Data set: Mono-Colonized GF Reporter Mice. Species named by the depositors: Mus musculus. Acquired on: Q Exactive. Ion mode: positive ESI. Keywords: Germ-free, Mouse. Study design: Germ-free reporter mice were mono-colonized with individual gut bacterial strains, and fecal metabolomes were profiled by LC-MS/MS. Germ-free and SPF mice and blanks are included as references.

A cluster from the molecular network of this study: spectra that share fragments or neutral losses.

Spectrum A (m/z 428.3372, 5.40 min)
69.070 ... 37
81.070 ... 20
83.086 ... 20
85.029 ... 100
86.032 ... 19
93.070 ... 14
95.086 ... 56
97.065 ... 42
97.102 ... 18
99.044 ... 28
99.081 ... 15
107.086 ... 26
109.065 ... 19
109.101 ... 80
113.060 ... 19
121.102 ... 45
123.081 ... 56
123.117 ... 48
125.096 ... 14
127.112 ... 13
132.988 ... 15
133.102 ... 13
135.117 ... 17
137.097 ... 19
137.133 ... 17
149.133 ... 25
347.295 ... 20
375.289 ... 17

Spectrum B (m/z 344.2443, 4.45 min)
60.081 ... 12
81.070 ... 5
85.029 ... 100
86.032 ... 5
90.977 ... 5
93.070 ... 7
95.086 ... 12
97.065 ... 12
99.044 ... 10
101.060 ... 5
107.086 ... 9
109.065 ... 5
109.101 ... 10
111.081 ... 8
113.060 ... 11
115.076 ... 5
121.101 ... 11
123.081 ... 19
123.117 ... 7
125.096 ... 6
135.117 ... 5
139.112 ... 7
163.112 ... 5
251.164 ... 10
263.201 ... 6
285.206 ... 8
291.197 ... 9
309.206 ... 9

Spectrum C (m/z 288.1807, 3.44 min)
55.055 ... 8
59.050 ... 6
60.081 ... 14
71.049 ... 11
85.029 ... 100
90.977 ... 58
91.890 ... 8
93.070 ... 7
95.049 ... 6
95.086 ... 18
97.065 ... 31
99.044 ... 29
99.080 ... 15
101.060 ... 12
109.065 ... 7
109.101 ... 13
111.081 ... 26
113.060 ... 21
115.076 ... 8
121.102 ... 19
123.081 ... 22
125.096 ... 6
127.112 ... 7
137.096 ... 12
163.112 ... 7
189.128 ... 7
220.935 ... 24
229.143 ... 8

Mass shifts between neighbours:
B to A: +84.093, +C6H12
C to B: +56.064, +C4H8

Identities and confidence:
B: [M+H]+ of CAR 11:1;O, C18H33NO5 (rule-based lipid annotation). The places of the oxygens and of any double bond are not determined.
A: [M+H]+ of CAR 17:1;O, C24H45NO5 (rule-based lipid annotation). The places of the oxygens and of any double bond are not determined.
C: Lipid: CAR 7:1;O (C14H25NO5, [M+H]+). Only the carbons, unsaturation and extra oxygens of the chain are known.
